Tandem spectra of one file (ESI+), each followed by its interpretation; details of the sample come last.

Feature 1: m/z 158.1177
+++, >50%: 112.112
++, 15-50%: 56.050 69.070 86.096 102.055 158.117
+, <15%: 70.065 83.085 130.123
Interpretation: C8H16NO2+; most likely C8H15NO2 as [M+H]+. No structure assigned. (p = 0.87). Eluted at 502 s.
Ranked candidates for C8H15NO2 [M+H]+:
  2-(ethenylamino)-4-methylpentanoic acid, C=CNC(CC(C)C)C(=O)O 0.13
  2-methyl-4-(2-methylpropyl)-1,3-oxazolidin-5-one, CC(C)CC1NC(C)OC1=O 0.04
  other 0.83
Annotated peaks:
  m/z 56.050 C3H6N+
  m/z 69.070 C5H9+ (C3H7NO2 lost)
  m/z 70.065 C4H8N+ (C4H8O2 lost)
  m/z 86.096 C5H12N+ (C3H4O2 lost)
  m/z 102.055 C4H8NO2+ (C4H8 lost)
  m/z 112.112 C7H14N+ (CH2O2 lost)
  m/z 130.123 C7H16NO+ (CO lost)
  m/z 158.117 precursor

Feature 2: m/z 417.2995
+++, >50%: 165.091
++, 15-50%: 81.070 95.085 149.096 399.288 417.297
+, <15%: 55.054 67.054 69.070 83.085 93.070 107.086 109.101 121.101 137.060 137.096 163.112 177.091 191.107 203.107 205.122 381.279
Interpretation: The ion is C26H41O4+. Likely class: Prenol lipids. (p = 1.00). Eluted at 502 s.
Annotated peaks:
  m/z 55.054 C4H7+
  m/z 67.054 C5H7+
  m/z 69.070 C5H9+
  m/z 81.070 C6H9+
  m/z 83.085 C6H11+
  m/z 93.070 C7H9+
  m/z 95.085 C7H11+
  m/z 107.086 C8H11+
  m/z 109.101 C8H13+
  m/z 121.101 C9H13+
  m/z 137.060 C8H9O2+
  m/z 137.096 C9H13O+
  m/z 149.096 C10H13O+
  m/z 163.112 C11H15O+
  m/z 165.091 C10H13O2+
  m/z 177.091 C11H13O2+
  m/z 191.107 C12H15O2+
  m/z 203.107 C13H15O2+
  m/z 205.122 C13H17O2+
  m/z 381.279 C26H37O2+ (2 H2O lost)
  m/z 399.288 C26H39O3+ (H2O lost)
  m/z 417.297 precursor

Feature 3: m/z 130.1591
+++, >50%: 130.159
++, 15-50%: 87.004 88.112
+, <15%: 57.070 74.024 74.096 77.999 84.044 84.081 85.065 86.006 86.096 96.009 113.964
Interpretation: The ion is C8H20N+. Likely class: Organonitrogen compounds. (p = 1.00). Eluted at 502 s.
Annotated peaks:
  m/z 57.070 C4H9+ (C4H11N lost)
  m/z 74.096 C4H12N+ (C4H8 lost)
  m/z 86.096 C5H12N+ (C3H8 lost)
  m/z 88.112 C5H14N+ (C3H6 lost)
  m/z 130.159 precursor

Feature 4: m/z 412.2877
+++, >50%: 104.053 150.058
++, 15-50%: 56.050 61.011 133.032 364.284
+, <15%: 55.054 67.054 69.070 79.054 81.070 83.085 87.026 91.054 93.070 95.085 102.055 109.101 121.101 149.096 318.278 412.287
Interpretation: Lipid FA 18:2 amide of methionine (C23H41NO3S, [M+H]+), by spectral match. The chain is known only by its carbons and double bonds. (N-acyl amide). Eluted at 503 s.
Annotated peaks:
  m/z 55.054 C4H7+
  m/z 56.050 C3H6N+
  m/z 61.011 C2H5S+
  m/z 67.054 C5H7+
  m/z 69.070 C5H9+
  m/z 79.054 C6H7+
  m/z 81.070 C6H9+
  m/z 83.085 C6H11+
  m/z 87.026 C4H7S+
  m/z 91.054 C7H7+
  m/z 93.070 C7H9+
  m/z 95.085 C7H11+
  m/z 102.055 C4H8NO2+
  m/z 104.053 C4H10NS+
  m/z 109.101 C8H13+
  m/z 121.101 C9H13+
  m/z 133.032 C5H9O2S+
  m/z 150.058 C5H12NO2S+
  m/z 318.278 C21H36NO+ (C2H6O2S lost)
  m/z 364.284 C22H38NO3+ (CH4S lost)
  m/z 412.287 precursor

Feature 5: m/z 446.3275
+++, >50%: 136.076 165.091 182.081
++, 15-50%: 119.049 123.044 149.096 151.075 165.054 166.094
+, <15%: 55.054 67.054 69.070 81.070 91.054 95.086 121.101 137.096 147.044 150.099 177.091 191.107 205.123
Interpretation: The ion is C27H44NO4+. Likely class: Carboxylic acids and derivatives. (p = 1.00). Eluted at 504 s.
Annotated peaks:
  m/z 55.054 C4H7+
  m/z 67.054 C5H7+
  m/z 69.070 C5H9+
  m/z 81.070 C6H9+
  m/z 91.054 C7H7+
  m/z 95.086 C7H11+
  m/z 119.049 C8H7O+
  m/z 121.101 C9H13+
  m/z 123.044 C7H7O2+
  m/z 136.076 C8H10NO+
  m/z 137.096 C9H13O+
  m/z 147.044 C9H7O2+
  m/z 149.096 C10H13O+
  m/z 151.075 C9H11O2+
  m/z 165.054 C9H9O3+
  m/z 165.091 C10H13O2+
  m/z 177.091 C11H13O2+
  m/z 182.081 C9H12NO3+
  m/z 191.107 C12H15O2+
  m/z 205.123 C13H17O2+

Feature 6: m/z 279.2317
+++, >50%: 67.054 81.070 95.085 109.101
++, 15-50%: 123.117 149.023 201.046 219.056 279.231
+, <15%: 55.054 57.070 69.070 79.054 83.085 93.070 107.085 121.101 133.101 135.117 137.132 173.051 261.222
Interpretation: The ion is C18H31O2+. Likely class: Fatty Acyls. (p = 1.00). Eluted at 504 s.
Annotated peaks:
  m/z 55.054 C4H7+
  m/z 67.054 C5H7+
  m/z 69.070 C5H9+
  m/z 79.054 C6H7+
  m/z 81.070 C6H9+
  m/z 83.085 C6H11+
  m/z 93.070 C7H9+
  m/z 95.085 C7H11+
  m/z 109.101 C8H13+
  m/z 121.101 C9H13+
  m/z 123.117 C9H15+
  m/z 137.132 C10H17+
  m/z 261.222 C18H29O+ (H2O lost)
  m/z 279.231 precursor

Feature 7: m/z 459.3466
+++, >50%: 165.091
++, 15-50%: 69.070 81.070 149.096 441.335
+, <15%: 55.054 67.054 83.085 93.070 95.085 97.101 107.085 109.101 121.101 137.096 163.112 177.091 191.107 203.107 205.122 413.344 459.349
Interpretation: The ion is C29H47O4+. Likely class: Prenol lipids. (p = 1.00). Eluted at 504 s.
Annotated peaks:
  m/z 55.054 C4H7+
  m/z 67.054 C5H7+
  m/z 69.070 C5H9+
  m/z 81.070 C6H9+
  m/z 83.085 C6H11+
  m/z 93.070 C7H9+
  m/z 95.085 C7H11+
  m/z 97.101 C7H13+
  m/z 107.085 C8H11+
  m/z 109.101 C8H13+
  m/z 121.101 C9H13+
  m/z 137.096 C9H13O+
  m/z 149.096 C10H13O+
  m/z 163.112 C11H15O+
  m/z 165.091 C10H13O2+
  m/z 177.091 C11H13O2+
  m/z 191.107 C12H15O2+
  m/z 203.107 C13H15O2+
  m/z 205.122 C13H17O2+
  m/z 441.335 C29H45O3+ (H2O lost)
  m/z 459.349 precursor

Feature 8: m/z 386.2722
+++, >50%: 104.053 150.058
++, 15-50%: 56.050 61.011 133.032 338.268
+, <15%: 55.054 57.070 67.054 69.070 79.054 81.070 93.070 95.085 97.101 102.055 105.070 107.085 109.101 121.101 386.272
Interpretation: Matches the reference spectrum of FA 16:1 amide of methionine: C21H39NO3S, ion [M+H]+. Belongs to N-acyl amide. Eluted at 504 s.
Annotated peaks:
  m/z 55.054 C4H7+
  m/z 56.050 C3H6N+
  m/z 57.070 C4H9+
  m/z 61.011 C2H5S+
  m/z 67.054 C5H7+
  m/z 69.070 C5H9+
  m/z 79.054 C6H7+
  m/z 81.070 C6H9+
  m/z 93.070 C7H9+
  m/z 95.085 C7H11+
  m/z 97.101 C7H13+
  m/z 102.055 C4H8NO2+
  m/z 104.053 C4H10NS+
  m/z 105.070 C8H9+
  m/z 107.085 C8H11+
  m/z 109.101 C8H13+
  m/z 121.101 C9H13+
  m/z 133.032 C5H9O2S+
  m/z 150.058 C5H12NO2S+
  m/z 338.268 C20H36NO3+ (CH4S lost)
  m/z 386.272 precursor

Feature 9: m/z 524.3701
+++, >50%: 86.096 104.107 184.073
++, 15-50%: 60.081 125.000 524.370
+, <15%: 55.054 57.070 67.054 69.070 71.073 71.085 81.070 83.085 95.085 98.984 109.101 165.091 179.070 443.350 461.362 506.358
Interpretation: Lipid: LPC 18:0 (C26H54NO7P, [M+H]+). Eluted at 505 s.
Annotated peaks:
  m/z 57.070 C4H9+
  m/z 60.081 C3H10N+
  m/z 81.070 C6H9+
  m/z 86.096 C5H12N+
  m/z 95.085 C7H11+
  m/z 104.107 C5H14NO+
  m/z 125.000 C2H6O4P+
  m/z 165.091 C10H13O2+
  m/z 179.070 C10H11O3+
  m/z 184.073 C5H15NO4P+
  m/z 506.358 C26H53NO6P+ (H2O lost)
  m/z 524.370 precursor

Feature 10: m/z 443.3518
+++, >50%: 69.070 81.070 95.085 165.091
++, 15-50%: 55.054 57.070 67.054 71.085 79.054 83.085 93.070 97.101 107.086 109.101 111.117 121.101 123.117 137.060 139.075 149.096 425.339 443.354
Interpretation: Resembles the [M+H]+ spectrum of FA 22:1 (m/z 339.3258); the precursor differs by +C7H4O. Likely C29H46O3, observed as [M+H]+. Treat the relationship as a lead only. Eluted at 505 s.
Annotated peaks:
  m/z 55.054 C4H7+
  m/z 57.070 C4H9+
  m/z 67.054 C5H7+
  m/z 69.070 C5H9+
  m/z 71.085 C5H11+
  m/z 79.054 C6H7+
  m/z 81.070 C6H9+
  m/z 83.085 C6H11+
  m/z 93.070 C7H9+
  m/z 95.085 C7H11+
  m/z 97.101 C7H13+
  m/z 107.086 C8H11+
  m/z 109.101 C8H13+
  m/z 111.117 C8H15+
  m/z 121.101 C9H13+
  m/z 123.117 C9H15+
  m/z 425.339 C29H45O2+ (H2O lost)
  m/z 443.354 precursor

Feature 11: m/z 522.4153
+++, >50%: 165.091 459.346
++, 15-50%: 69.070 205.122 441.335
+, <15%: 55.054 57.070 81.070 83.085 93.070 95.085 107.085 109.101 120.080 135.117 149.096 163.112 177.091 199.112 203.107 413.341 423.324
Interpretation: The ion is C31H56NO5+. Likely class: Prenol lipids. (p = 0.97). Eluted at 505 s.
Annotated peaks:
  m/z 55.054 C4H7+
  m/z 57.070 C4H9+
  m/z 69.070 C5H9+
  m/z 81.070 C6H9+
  m/z 83.085 C6H11+
  m/z 93.070 C7H9+
  m/z 95.085 C7H11+
  m/z 107.085 C8H11+
  m/z 109.101 C8H13+
  m/z 135.117 C10H15+
  m/z 149.096 C10H13O+
  m/z 163.112 C11H15O+
  m/z 165.091 C10H13O2+
  m/z 177.091 C11H13O2+
  m/z 199.112 C14H15O+
  m/z 203.107 C13H15O2+
  m/z 205.122 C13H17O2+
  m/z 413.341 C28H45O2+
  m/z 423.324 C29H43O2+ (C2H13NO3 lost)
  m/z 441.335 C29H45O3+ (C2H11NO2 lost)
  m/z 459.346 C29H47O4+ (C2H9NO lost)

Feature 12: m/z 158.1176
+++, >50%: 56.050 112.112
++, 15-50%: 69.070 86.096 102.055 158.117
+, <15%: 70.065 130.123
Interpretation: C8H16NO2+; most likely C8H15NO2 as [M+H]+. No structure assigned. (p = 0.87). Eluted at 505 s.
Ranked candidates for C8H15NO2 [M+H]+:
  2-(ethenylamino)-4-methylpentanoic acid, C=CNC(CC(C)C)C(=O)O 0.13
  2-methyl-4-(2-methylpropyl)-1,3-oxazolidin-5-one, CC(C)CC1NC(C)OC1=O 0.04
  other 0.83
Annotated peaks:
  m/z 56.050 C3H6N+
  m/z 69.070 C5H9+ (C3H7NO2 lost)
  m/z 70.065 C4H8N+ (C4H8O2 lost)
  m/z 86.096 C5H12N+ (C3H4O2 lost)
  m/z 102.055 C4H8NO2+ (C4H8 lost)
  m/z 112.112 C7H14N+ (CH2O2 lost)
  m/z 130.123 C7H16NO+ (CO lost)
  m/z 158.117 precursor

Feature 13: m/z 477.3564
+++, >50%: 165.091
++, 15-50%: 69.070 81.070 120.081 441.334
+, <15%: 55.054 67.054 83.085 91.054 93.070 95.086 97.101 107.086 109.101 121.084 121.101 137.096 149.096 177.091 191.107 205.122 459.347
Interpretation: The ion is best explained as C29H49O5+. Eluted at 506 s.
Annotated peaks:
  m/z 55.054 C4H7+
  m/z 67.054 C5H7+
  m/z 69.070 C5H9+
  m/z 81.070 C6H9+
  m/z 83.085 C6H11+
  m/z 91.054 C7H7+
  m/z 93.070 C7H9+
  m/z 95.086 C7H11+
  m/z 97.101 C7H13+
  m/z 107.086 C8H11+
  m/z 109.101 C8H13+
  m/z 121.101 C9H13+
  m/z 137.096 C9H13O+
  m/z 149.096 C10H13O+
  m/z 165.091 C10H13O2+
  m/z 177.091 C11H13O2+
  m/z 191.107 C12H15O2+
  m/z 205.122 C13H17O2+
  m/z 441.334 C29H45O3+ (2 H2O lost)
  m/z 459.347 C29H47O4+ (H2O lost)

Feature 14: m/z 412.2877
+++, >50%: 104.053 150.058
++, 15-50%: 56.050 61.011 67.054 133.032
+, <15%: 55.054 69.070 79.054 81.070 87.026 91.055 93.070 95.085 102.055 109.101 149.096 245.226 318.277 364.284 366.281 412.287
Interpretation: FA 18:2 amide of methionine, C23H41NO3S, [M+H]+ (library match). The chain is known only by its carbons and double bonds. Class: N-acyl amide. Eluted at 507 s.
Annotated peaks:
  m/z 55.054 C4H7+
  m/z 56.050 C3H6N+
  m/z 61.011 C2H5S+
  m/z 67.054 C5H7+
  m/z 69.070 C5H9+
  m/z 79.054 C6H7+
  m/z 81.070 C6H9+
  m/z 87.026 C4H7S+
  m/z 91.055 C7H7+
  m/z 93.070 C7H9+
  m/z 95.085 C7H11+
  m/z 102.055 C4H8NO2+
  m/z 104.053 C4H10NS+
  m/z 109.101 C8H13+
  m/z 133.032 C5H9O2S+
  m/z 150.058 C5H12NO2S+
  m/z 245.226 C18H29+
  m/z 364.284 C22H38NO3+ (CH4S lost)
  m/z 366.281 C22H40NOS+ (CH2O2 lost)
  m/z 412.287 precursor

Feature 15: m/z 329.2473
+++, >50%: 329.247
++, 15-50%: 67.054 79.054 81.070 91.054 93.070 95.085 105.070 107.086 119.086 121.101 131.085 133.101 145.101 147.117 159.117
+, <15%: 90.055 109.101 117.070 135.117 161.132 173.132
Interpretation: The ion is C22H33O2+. (p = 1.00). Eluted at 507 s.
Annotated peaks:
  m/z 67.054 C5H7+
  m/z 79.054 C6H7+
  m/z 81.070 C6H9+
  m/z 91.054 C7H7+
  m/z 93.070 C7H9+
  m/z 95.085 C7H11+
  m/z 105.070 C8H9+
  m/z 107.086 C8H11+
  m/z 109.101 C8H13+
  m/z 117.070 C9H9+
  m/z 119.086 C9H11+
  m/z 121.101 C9H13+
  m/z 131.085 C10H11+
  m/z 133.101 C10H13+
  m/z 135.117 C10H15+
  m/z 145.101 C11H13+
  m/z 147.117 C11H15+
  m/z 159.117 C12H15+
  m/z 161.132 C12H17+
  m/z 173.132 C13H17+
  m/z 329.247 precursor

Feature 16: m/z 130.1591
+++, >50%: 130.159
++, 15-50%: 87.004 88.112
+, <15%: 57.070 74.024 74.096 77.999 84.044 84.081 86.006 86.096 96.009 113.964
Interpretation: The ion is C8H20N+. Likely class: Organonitrogen compounds. (p = 1.00). Eluted at 507 s.
Annotated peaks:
  m/z 57.070 C4H9+ (C4H11N lost)
  m/z 74.096 C4H12N+ (C4H8 lost)
  m/z 86.096 C5H12N+ (C3H8 lost)
  m/z 88.112 C5H14N+ (C3H6 lost)
  m/z 130.159 precursor

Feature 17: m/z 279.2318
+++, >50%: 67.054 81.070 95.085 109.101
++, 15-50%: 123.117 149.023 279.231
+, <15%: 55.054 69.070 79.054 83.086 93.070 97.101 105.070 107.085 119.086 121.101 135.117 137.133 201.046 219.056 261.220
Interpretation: The ion is C18H31O2+. Likely class: Fatty Acyls. (p = 1.00). Eluted at 508 s.
Annotated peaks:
  m/z 55.054 C4H7+
  m/z 67.054 C5H7+
  m/z 69.070 C5H9+
  m/z 79.054 C6H7+
  m/z 81.070 C6H9+
  m/z 83.086 C6H11+
  m/z 93.070 C7H9+
  m/z 95.085 C7H11+
  m/z 107.085 C8H11+
  m/z 109.101 C8H13+
  m/z 123.117 C9H15+
  m/z 137.133 C10H17+
  m/z 279.231 precursor

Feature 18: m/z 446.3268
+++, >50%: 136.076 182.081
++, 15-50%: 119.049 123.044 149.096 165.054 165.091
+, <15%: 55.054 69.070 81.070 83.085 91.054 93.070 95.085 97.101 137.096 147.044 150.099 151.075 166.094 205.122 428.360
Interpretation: The ion is C27H44NO4+. Likely class: Carboxylic acids and derivatives. (p = 1.00). Eluted at 508 s.
Annotated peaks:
  m/z 55.054 C4H7+
  m/z 69.070 C5H9+
  m/z 81.070 C6H9+
  m/z 83.085 C6H11+
  m/z 91.054 C7H7+
  m/z 95.085 C7H11+
  m/z 119.049 C8H7O+
  m/z 123.044 C7H7O2+
  m/z 136.076 C8H10NO+
  m/z 147.044 C9H7O2+
  m/z 149.096 C10H13O+
  m/z 151.075 C9H11O2+
  m/z 165.054 C9H9O3+
  m/z 165.091 C10H13O2+
  m/z 182.081 C9H12NO3+
  m/z 205.122 C13H17O2+

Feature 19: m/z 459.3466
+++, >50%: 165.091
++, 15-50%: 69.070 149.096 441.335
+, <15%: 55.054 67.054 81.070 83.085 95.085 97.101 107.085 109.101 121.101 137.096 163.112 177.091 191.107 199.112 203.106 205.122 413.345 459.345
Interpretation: The ion is C29H47O4+. Likely class: Prenol lipids. (p = 1.00). Eluted at 508 s.
Annotated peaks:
  m/z 55.054 C4H7+
  m/z 67.054 C5H7+
  m/z 69.070 C5H9+
  m/z 81.070 C6H9+
  m/z 83.085 C6H11+
  m/z 95.085 C7H11+
  m/z 97.101 C7H13+
  m/z 107.085 C8H11+
  m/z 109.101 C8H13+
  m/z 121.101 C9H13+
  m/z 137.096 C9H13O+
  m/z 149.096 C10H13O+
  m/z 163.112 C11H15O+
  m/z 165.091 C10H13O2+
  m/z 177.091 C11H13O2+
  m/z 191.107 C12H15O2+
  m/z 199.112 C14H15O+
  m/z 203.106 C13H15O2+
  m/z 205.122 C13H17O2+
  m/z 441.335 C29H45O3+ (H2O lost)
  m/z 459.345 precursor

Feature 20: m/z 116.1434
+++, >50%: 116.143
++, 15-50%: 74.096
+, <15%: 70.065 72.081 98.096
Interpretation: C7H18N+; most likely C7H17N as [M+H]+. No structure assigned. Likely class: Organonitrogen compounds. (p = 0.97). Eluted at 508 s.
Ranked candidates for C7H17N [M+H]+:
  N,N-diethylpropan-2-amine, CCN(CC)C(C)C 0.10
  CCCN(CC)CC 0.06
  other 0.84
Annotated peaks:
  m/z 72.081 C4H10N+ (C3H8 lost)
  m/z 74.096 C4H12N+ (C3H6 lost)
  m/z 116.143 precursor

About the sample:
Sample origin: Mus musculus
Acquired on: Q Exactive
Dataset: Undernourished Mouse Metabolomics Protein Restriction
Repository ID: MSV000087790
